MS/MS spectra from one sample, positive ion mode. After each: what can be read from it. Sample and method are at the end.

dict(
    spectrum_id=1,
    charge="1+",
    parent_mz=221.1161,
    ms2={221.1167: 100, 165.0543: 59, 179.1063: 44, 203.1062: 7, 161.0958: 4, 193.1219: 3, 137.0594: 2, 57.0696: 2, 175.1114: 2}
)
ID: The ion is C13H17O3+. (p = 1.00). Elutes at 18.3 min.
Assigned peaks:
- 221.1167 C13H17O3+ precursor
- 203.1062 C13H15O2+
- 193.1219 C12H17O2+
- 179.1063 C11H15O2+
- 165.0543 C9H9O3+
- 161.0958 C11H13O+

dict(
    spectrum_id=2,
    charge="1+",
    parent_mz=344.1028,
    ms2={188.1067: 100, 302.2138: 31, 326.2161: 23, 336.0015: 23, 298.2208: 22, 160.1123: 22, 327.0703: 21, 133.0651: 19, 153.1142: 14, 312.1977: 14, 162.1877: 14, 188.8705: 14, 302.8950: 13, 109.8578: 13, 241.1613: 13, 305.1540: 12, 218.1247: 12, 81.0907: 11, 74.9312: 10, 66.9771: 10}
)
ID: No annotation. Elutes at 18.1 min.

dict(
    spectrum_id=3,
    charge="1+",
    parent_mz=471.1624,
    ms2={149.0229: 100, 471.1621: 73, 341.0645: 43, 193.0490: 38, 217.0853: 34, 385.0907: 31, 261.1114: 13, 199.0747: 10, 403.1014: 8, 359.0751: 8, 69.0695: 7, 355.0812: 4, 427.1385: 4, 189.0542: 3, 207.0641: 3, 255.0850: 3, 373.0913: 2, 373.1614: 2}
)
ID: The ion is best explained as C25H27O9+. Elutes at 17.8 min.
Assigned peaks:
- 471.1621 C25H27O9+ precursor
- 403.1014 C20H19O9+
- 385.0907 C20H17O8+
- 359.0751 C18H15O8+
- 355.0812 C19H15O7+
- 341.0645 C18H13O7+
- 261.1114 C15H17O4+
- 217.0853 C13H13O3+
- 199.0747 C13H11O2+
- 193.0490 C10H9O4+
- 149.0229 C8H5O3+
- 69.0695 C5H9+

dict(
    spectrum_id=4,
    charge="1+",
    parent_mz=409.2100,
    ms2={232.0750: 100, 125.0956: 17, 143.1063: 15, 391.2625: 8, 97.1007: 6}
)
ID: Likely formula C24H25NO4 ([M+NH4]+, ion C24H29N2O4+). Class: Benzene and substituted derivatives. (p = 0.95). Elutes at 17.7 min.
Assigned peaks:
- 232.0750 C16H10NO+
- 143.1063 C8H15O2+
- 125.0956 C8H13O+
- 97.1007 C7H13+

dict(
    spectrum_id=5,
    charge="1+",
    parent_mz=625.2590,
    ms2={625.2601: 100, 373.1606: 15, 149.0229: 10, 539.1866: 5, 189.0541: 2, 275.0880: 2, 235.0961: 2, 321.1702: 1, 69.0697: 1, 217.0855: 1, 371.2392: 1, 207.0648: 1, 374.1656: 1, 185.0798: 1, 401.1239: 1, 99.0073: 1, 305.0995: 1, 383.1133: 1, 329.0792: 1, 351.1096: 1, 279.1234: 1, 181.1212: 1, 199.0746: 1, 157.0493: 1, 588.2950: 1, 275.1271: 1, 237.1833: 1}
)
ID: Likely formula C32H42O11 ([M+Na]+, ion C32H42NaO11+). (p = 0.94). Elutes at 18.2 min.
Assigned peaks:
- 625.2601 C32H42NaO11+ precursor
- 539.1866 C27H32NaO10+
- 373.1606 C19H26NaO6+
- 329.0792 C21H13O4+
- 305.0995 C14H18NaO6+
- 275.0880 C13H16NaO5+
- 235.0961 C13H15O4+
- 217.0855 C13H13O3+
- 207.0648 C11H11O4+
- 199.0746 C13H11O2+
- 189.0541 C11H9O3+
- 185.0798 C9H13O4+
- 181.1212 C11H17O2+
- 157.0493 C7H9O4+
- 149.0229 C8H5O3+
- 99.0073 C4H3O3+
- 69.0697 C5H9+

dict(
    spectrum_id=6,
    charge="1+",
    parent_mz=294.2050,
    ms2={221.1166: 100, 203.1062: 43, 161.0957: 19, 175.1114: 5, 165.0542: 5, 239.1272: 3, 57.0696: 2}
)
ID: The ion is C17H28NO3+. Class: Benzene and substituted derivatives. (p = 1.00). Elutes at 18.3 min.
Assigned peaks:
- 221.1166 C13H17O3+
- 175.1114 C12H15O+
- 165.0542 C9H9O3+
- 161.0957 C11H13O+

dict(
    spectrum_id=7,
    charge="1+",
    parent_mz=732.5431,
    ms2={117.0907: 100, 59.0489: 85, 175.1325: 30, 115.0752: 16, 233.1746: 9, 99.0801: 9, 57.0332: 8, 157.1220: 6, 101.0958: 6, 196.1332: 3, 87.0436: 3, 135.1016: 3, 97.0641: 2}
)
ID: PPG (12), CC(O)COC(C)COC(C)COC(C)COC(C)COC(C)COC(C)COC(C)COC(C)COC(C)COC(C)COC(C)CO; C36H74O13, [M+NH4]+. No standard was run. Class: Organooxygen compounds. (p = 0.93). Elutes at 17.6 min.
Possible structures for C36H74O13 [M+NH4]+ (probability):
- PPG (12), CC(O)COC(C)COC(C)COC(C)COC(C)COC(C)COC(C)COC(C)COC(C)COC(C)COC(C)COC(C)CO, p=0.93
- something else, p=0.07
Assigned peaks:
- 233.1746 C12H25O4+
- 175.1325 C9H19O3+
- 157.1220 C9H17O2+
- 117.0907 C6H13O2+
- 115.0752 C6H11O2+
- 101.0958 C6H13O+
- 99.0801 C6H11O+
- 59.0489 C3H7O+
- 57.0332 C3H5O+

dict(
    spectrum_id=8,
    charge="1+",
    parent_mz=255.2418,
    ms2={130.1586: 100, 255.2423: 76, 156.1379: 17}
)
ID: Likely formula C15H30N2O ([M+H]+, ion C15H31N2O+). Class: Organic carbonic acids and derivatives. (p = 0.99). Elutes at 18.0 min.
Possible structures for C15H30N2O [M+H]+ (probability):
- 1,1-dibutyl-3-cyclohexylurea, CCCCN(CCCC)C(=O)NC1CCCCC1, p=0.32
- 3-cyclohexyl-1,1-bis(2-methylpropyl)urea, CC(C)CN(CC(C)C)C(=O)NC1CCCCC1, p=0.17
- something else, p=0.51
Assigned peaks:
- 255.2423 C15H31N2O+ precursor
- 156.1379 C9H18NO+
- 130.1586 C8H20N+

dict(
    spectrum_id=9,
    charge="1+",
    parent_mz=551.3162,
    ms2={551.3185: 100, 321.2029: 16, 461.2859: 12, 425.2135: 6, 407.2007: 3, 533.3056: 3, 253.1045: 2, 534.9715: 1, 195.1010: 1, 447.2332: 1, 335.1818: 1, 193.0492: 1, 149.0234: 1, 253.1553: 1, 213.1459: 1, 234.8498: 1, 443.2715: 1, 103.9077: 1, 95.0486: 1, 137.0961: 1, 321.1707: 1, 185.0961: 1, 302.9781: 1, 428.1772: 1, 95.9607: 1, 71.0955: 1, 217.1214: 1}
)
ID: Likely formula C28H48O9 ([M+Na]+, ion C28H48NaO9+). (p = 0.95). Elutes at 17.9 min.
Assigned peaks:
- 551.3185 C28H48NaO9+ precursor
- 533.3056 C28H46NaO8+
- 461.2859 C25H42NaO6+
- 447.2332 C23H36NaO7+
- 425.2135 C20H34NaO8+
- 335.1818 C17H28NaO5+
- 321.2029 C17H30NaO4+
- 253.1553 C16H22NaO+
- 253.1045 C11H18NaO5+
- 213.1459 C10H22NaO3+
- 195.1010 C11H15O3+
- 193.0492 C10H9O4+
- 149.0234 C8H5O3+

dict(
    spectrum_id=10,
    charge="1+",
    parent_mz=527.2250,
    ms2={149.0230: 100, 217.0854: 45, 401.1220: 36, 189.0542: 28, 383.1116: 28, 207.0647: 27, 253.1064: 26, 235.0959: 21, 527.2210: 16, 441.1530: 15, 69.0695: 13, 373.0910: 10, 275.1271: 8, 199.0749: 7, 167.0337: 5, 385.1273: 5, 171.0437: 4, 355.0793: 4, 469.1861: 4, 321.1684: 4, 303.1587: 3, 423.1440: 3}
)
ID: Tentative composition C29H35O9+. (p = 0.64). Elutes at 17.6 min.
Assigned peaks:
- 527.2210 C29H35O9+ precursor
- 441.1530 C24H25O8+
- 401.1220 C21H21O8+
- 385.1273 C21H21O7+
- 383.1116 C21H19O7+
- 373.0910 C19H17O8+
- 275.1271 C16H19O4+
- 253.1064 C13H17O5+
- 235.0959 C13H15O4+
- 217.0854 C13H13O3+
- 207.0647 C11H11O4+
- 199.0749 C13H11O2+
- 189.0542 C11H9O3+
- 171.0437 C11H7O2+
- 167.0337 C8H7O4+
- 149.0230 C8H5O3+
- 69.0695 C5H9+

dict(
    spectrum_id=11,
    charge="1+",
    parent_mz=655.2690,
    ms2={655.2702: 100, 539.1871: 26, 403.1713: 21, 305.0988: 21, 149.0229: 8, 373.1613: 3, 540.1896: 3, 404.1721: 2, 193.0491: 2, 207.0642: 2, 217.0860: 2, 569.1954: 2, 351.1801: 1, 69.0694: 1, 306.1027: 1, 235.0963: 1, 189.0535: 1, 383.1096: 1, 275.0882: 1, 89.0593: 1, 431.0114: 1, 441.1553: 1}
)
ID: Likely formula C33H44O12 ([M+Na]+, ion C33H44NaO12+). (p = 0.95). Elutes at 17.7 min.
Assigned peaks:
- 655.2702 C33H44NaO12+ precursor
- 539.1871 C27H32NaO10+
- 403.1713 C20H28NaO7+
- 373.1613 C19H26NaO6+
- 351.1801 C19H27O6+
- 305.0988 C14H18NaO6+
- 235.0963 C13H15O4+
- 217.0860 C13H13O3+
- 207.0642 C11H11O4+
- 193.0491 C10H9O4+
- 189.0535 C11H9O3+
- 149.0229 C8H5O3+
- 69.0694 C5H9+

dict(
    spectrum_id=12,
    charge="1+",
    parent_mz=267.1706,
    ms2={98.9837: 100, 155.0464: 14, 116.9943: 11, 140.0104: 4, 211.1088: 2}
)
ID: Tributyl phosphate, CCCCOP(=O)(OCCCC)OCCCC; C12H27O4P, [M+H]+. No standard was run. Class: Organic phosphoric acids and derivatives. (p = 0.90). Elutes at 17.8 min.
Possible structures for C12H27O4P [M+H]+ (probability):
- Tributyl phosphate, CCCCOP(=O)(OCCCC)OCCCC, p=0.90
- something else, p=0.10
Assigned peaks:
- 155.0464 C4H12O4P+
- 98.9837 H4O4P+

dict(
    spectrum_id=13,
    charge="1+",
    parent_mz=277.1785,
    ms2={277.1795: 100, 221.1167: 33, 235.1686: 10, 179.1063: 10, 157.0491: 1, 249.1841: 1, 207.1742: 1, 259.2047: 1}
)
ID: The ion is C17H25O3+. (p = 0.99). Elutes at 17.9 min.
Assigned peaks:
- 277.1795 C17H25O3+ precursor
- 235.1686 C15H23O2+
- 221.1167 C13H17O3+
- 179.1063 C11H15O2+

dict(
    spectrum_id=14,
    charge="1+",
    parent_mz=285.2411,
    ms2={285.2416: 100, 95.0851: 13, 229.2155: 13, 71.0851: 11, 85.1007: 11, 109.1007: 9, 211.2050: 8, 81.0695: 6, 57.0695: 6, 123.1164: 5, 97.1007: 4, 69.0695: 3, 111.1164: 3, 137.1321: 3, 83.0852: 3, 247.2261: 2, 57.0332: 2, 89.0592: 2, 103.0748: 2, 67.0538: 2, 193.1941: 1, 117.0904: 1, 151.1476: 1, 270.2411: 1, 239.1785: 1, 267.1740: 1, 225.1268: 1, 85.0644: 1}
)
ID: C17H34O4, seen as [M+H-H2O]+: MG 14:0. Branching and the place of the chain on the backbone are not determined. Class: monoacylglycerol. Elutes at 17.5 min.
Assigned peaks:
- 285.2416 C17H33O3+ precursor
- 229.2155 C14H29O2+
- 211.2050 C14H27O+
- 193.1941 C14H25+
- 137.1321 C10H17+
- 123.1164 C9H15+
- 111.1164 C8H15+
- 109.1007 C8H13+
- 103.0748 C5H11O2+
- 97.1007 C7H13+
- 95.0851 C7H11+
- 85.1007 C6H13+
- 83.0852 C6H11+
- 81.0695 C6H9+
- 71.0851 C5H11+
- 69.0695 C5H9+
- 67.0538 C5H7+
- 57.0695 C4H9+
- 57.0332 C3H5O+

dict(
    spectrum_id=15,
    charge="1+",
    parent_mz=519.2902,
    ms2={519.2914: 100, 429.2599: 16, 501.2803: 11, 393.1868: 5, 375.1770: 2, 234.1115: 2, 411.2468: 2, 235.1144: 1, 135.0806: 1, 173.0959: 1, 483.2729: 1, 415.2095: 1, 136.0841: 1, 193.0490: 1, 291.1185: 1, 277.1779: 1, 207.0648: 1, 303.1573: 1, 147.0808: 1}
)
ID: Likely formula C27H44O8 ([M+Na]+, ion C27H44NaO8+). (p = 0.97). Elutes at 18.1 min.
Assigned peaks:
- 519.2914 C27H44NaO8+ precursor
- 501.2803 C27H42NaO7+
- 429.2599 C24H38NaO5+
- 393.1868 C19H30NaO7+
- 375.1770 C19H28NaO6+
- 291.1185 C14H20NaO5+
- 193.0490 C10H9O4+
- 173.0959 C12H13O+
- 135.0806 C9H11O+

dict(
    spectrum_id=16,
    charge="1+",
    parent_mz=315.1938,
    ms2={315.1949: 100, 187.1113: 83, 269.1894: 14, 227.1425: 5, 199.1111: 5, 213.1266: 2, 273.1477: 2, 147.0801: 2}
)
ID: C20H26O3, seen as [M+H]+. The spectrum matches 1,4a-dimethyl-9-oxo-7-propan-2-yl-3,4,10,10a-tetrahydro-2H-phenanthrene-1-carboxylic acid, CC(C)c1ccc2c(c1)C(=O)CC1C(C)(C(=O)O)CCCC21C (MSI level 2). (Lipids and lipid-like molecules > Prenol lipids). Elutes at 17.6 min.
Assigned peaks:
- 315.1949 C20H27O3+ precursor
- 273.1477 C17H21O3+
- 269.1894 C19H25O+
- 227.1425 C16H19O+
- 213.1266 C15H17O+
- 199.1111 C14H15O+
- 187.1113 C13H15O+
- 147.0801 C10H11O+

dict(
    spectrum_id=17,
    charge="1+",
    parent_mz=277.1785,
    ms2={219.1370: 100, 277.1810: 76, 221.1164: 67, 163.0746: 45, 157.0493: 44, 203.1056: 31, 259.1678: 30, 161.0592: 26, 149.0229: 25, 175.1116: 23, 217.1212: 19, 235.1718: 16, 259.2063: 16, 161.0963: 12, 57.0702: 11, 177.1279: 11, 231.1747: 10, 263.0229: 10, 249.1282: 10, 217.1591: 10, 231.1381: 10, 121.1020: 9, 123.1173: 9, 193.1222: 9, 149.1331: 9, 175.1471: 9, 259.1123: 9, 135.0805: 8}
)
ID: The ion is C17H25O3+. (p = 1.00). Elutes at 18.3 min.
Assigned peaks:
- 277.1810 C17H25O3+ precursor
- 259.1678 C17H23O2+
- 231.1381 C15H19O2+
- 221.1164 C13H17O3+
- 219.1370 C14H19O2+
- 217.1212 C14H17O2+
- 203.1056 C13H15O2+
- 193.1222 C12H17O2+
- 175.1471 C13H19+
- 175.1116 C12H15O+
- 163.0746 C10H11O2+
- 161.0963 C11H13O+
- 161.0592 C10H9O2+
- 149.0229 C8H5O3+
- 135.0805 C9H11O+
- 123.1173 C9H15+
- 57.0702 C4H9+

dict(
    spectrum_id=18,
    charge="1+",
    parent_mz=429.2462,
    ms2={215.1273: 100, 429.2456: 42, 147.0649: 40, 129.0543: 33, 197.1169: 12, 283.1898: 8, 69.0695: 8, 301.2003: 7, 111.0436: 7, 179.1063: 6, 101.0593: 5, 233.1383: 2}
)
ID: The ion is C22H37O8+. (p = 0.99). Elutes at 18.1 min.
Assigned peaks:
- 429.2456 C22H37O8+ precursor
- 301.2003 C16H29O5+
- 283.1898 C16H27O4+
- 215.1273 C11H19O4+
- 197.1169 C11H17O3+
- 179.1063 C11H15O2+
- 147.0649 C6H11O4+
- 129.0543 C6H9O3+
- 111.0436 C6H7O2+
- 101.0593 C5H9O2+
- 69.0695 C5H9+

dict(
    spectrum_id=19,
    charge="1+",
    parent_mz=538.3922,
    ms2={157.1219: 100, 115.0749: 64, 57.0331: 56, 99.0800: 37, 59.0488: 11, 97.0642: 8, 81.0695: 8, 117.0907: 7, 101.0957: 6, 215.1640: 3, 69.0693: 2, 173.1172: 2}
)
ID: Likely formula C27H52O9 ([M+NH4]+, ion C27H56NO9+). Class: Organooxygen compounds. (p = 0.93). Elutes at 18.0 min.
Assigned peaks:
- 157.1219 C9H17O2+
- 117.0907 C6H13O2+
- 115.0749 C6H11O2+
- 101.0957 C6H13O+
- 99.0800 C6H11O+
- 97.0642 C6H9O+
- 81.0695 C6H9+
- 59.0488 C3H7O+
- 57.0331 C3H5O+

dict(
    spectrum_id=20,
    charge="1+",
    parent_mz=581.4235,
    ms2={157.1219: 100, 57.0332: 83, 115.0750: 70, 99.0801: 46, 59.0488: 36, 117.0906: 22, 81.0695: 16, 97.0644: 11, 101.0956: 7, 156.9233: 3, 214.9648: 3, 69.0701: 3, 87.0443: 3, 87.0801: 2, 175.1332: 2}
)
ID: The ion is C30H61O10+. Class: Organooxygen compounds. (p = 0.96). Elutes at 18.3 min.
Assigned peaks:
- 157.1219 C9H17O2+
- 117.0906 C6H13O2+
- 115.0750 C6H11O2+
- 101.0956 C6H13O+
- 99.0801 C6H11O+
- 97.0644 C6H9O+
- 81.0695 C6H9+
- 59.0488 C3H7O+
- 57.0332 C3H5O+

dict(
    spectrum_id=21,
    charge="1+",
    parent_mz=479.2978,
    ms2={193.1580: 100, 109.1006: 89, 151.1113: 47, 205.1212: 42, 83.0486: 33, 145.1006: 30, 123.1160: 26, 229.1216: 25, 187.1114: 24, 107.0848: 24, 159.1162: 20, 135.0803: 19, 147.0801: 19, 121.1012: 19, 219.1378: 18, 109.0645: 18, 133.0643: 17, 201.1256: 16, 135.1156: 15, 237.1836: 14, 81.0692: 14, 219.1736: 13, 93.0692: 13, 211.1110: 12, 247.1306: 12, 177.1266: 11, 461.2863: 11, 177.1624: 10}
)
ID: The ion is C27H43O7+. (p = 1.00). Elutes at 18.1 min.
Assigned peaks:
- 237.1836 C15H25O2+
- 229.1216 C15H17O2+
- 219.1736 C15H23O+
- 219.1378 C14H19O2+
- 211.1110 C15H15O+
- 205.1212 C13H17O2+
- 193.1580 C13H21O+
- 187.1114 C13H15O+
- 177.1624 C13H21+
- 177.1266 C12H17O+
- 159.1162 C12H15+
- 151.1113 C10H15O+
- 147.0801 C10H11O+
- 145.1006 C11H13+
- 135.1156 C10H15+
- 135.0803 C9H11O+
- 133.0643 C9H9O+
- 123.1160 C9H15+
- 121.1012 C9H13+
- 109.1006 C8H13+
- 109.0645 C7H9O+
- 107.0848 C8H11+
- 93.0692 C7H9+
- 83.0486 C5H7O+
- 81.0692 C6H9+

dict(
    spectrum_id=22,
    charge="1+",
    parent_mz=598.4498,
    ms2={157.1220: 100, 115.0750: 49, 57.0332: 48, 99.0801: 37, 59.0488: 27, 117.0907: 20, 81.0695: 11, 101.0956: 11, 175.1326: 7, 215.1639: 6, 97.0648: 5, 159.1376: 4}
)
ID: Likely formula C30H60O10 ([M+NH4]+, ion C30H64NO10+). Class: Organooxygen compounds. (p = 0.94). Elutes at 18.2 min.
Possible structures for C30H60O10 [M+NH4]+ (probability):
- C=CCOCC(C)OCC(C)OCC(C)OCC(C)OCC(C)OCC(C)OCC(C)OCC(C)OCC(C)O (in silico), p=0.18
- C=CCOC(C)COC(C)COC(C)COC(C)COC(C)COC(C)COC(C)COC(C)COC(C)CO (in silico), p=0.05
- something else, p=0.77
Assigned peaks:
- 215.1639 C12H23O3+
- 175.1326 C9H19O3+
- 157.1220 C9H17O2+
- 117.0907 C6H13O2+
- 115.0750 C6H11O2+
- 101.0956 C6H13O+
- 99.0801 C6H11O+
- 97.0648 C6H9O+
- 81.0695 C6H9+
- 59.0488 C3H7O+
- 57.0332 C3H5O+

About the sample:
Source given for the study: environmental samples
Mass spectrometer: LTQ Orbitrap Elite
Material: bulk seawater dissolved organic matter
Extract: solid phase extraction, PPL 200 mg
Title: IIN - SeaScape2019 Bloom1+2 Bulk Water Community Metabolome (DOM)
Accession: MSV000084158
